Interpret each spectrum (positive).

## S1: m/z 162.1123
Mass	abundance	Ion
162.112	1000	C7H16NO3+ (precursor)
102.091	587	C5H12NO+
103.039	465	C4H7O3+
104.042	53
110.069	51
110.091	44
138.110	43
125.063	42
What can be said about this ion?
Ion formula C7H16NO3+; adduct and structure open. Likely class: Organonitrogen compounds. Estimated probability 1.00. Eluted at 1.0 min.

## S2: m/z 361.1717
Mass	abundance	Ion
227.066	1000	C9H11N2O5+
201.124	938
133.060	508	C4H9N2O3+
244.093	393	C9H14N3O5+
181.060	369	C8H9N2O3+
209.053	201
182.046	141	C11H6N2O+•
199.070	140	C8H11N2O4+
226.082	136	C9H12N3O4+
102.055	132	C4H8NO2+
245.078	130	C12H11N3O3+•
229.118	120	C10H17N2O4+
118.085	119	C5H12NO2+
228.071	95
202.125	85
127.039	80	C6H7O3+
184.076	79	C12H10NO+
198.093	75
What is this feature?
Ion C14H25N4O7+, likely [M+H]+ of C14H24N4O7; structure open. Estimated probability 0.96. Eluted at 1.1 min.

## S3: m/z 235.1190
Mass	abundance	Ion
110.071	1000	C5H8N3+
235.119	898	C11H15N4O2+ (precursor)
162.102	201	C9H12N3+
207.123	138	C10H15N4O+
217.109	135
166.061	67	C7H8N3O2+
129.101	63
154.073	60
111.073	60
118.085	55	C5H12NO2+
121.039	44	C6H5N2O+
149.071	36
137.070	32
218.095	30
138.067	28
163.105	26
123.055	24
130.049	21
Which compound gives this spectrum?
Ion formula C11H15N4O2+; adduct and structure open. Likely class: Carboxylic acids and derivatives. Estimated probability 1.00. Eluted at 1.1 min.

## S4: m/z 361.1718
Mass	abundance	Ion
228.050	1000	C9H10NO6+
203.066	904	C7H11N2O5+
185.055	773	C7H9N2O4+
245.077	515
136.038	503	C7H6NO2+
182.044	398	C8H8NO4+
262.104	388
169.098	346
148.060	275	C5H10NO4+
164.035	265	C8H6NO3+
197.094	217	C12H11N3+•
199.072	156
209.057	152
226.083	148
214.121	145	C12H14N4+•
186.123	141	C8H16N3O2+
200.057	119	C11H8N2O2+•
130.050	115	C5H8NO3+
Annotation?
Ion C14H25N4O7+, likely [M+H]+ of C14H24N4O7; structure open. Estimated probability 0.99. Eluted at 1.2 min.
Structure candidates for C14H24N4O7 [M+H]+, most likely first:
  Val-Asn-Glu, CC(C)C(N)C(=O)NC(CC(N)=O)C(=O)NC(CCC(=O)O)C(=O)O 47%
  not listed 53%

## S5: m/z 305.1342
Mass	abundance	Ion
191.081	1000	C10H11N2O2+
227.102	654	C10H15N2O4+
209.091	633	C10H13N2O3+
305.132	609	C12H21N2O7+ (precursor)
149.071	550	C8H9N2O+
163.086	478	C9H11N2O+
215.100	438
173.070	357	C10H9N2O+
161.070	342	C9H9N2O+
287.122	333	C12H19N2O6+
179.080	286	C9H11N2O2+
269.113	258	C12H17N2O5+
233.093	254
137.070	247	C7H9N2O+
205.093	206
165.066	204	C8H9N2O2+
214.095	200	C9H14N2O4+•
187.085	190
Best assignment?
Tentative: Deoxyfructosazine (C12H20N2O7, [M+H]+), OCC(O)C(O)Cc1cnc(C(O)C(O)C(O)CO)cn1, or a close isomer. (Organoheterocyclic compounds > Diazines). Eluted at 1.2 min.

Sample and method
Organism or sample type: Cutibacterium acnes
MS platform: maXis
Study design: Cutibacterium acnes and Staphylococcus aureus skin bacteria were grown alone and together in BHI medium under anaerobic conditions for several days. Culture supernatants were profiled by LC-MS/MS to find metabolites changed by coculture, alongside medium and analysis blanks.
Sample: extract: methanol-water (4:1); material: culture supernatant; time: day 11; medium: BHI broth, anaerobic; treatment: monoculture; strain: KPA171202
Data set: C.acnes and S.aureus BHI coculture
Keywords: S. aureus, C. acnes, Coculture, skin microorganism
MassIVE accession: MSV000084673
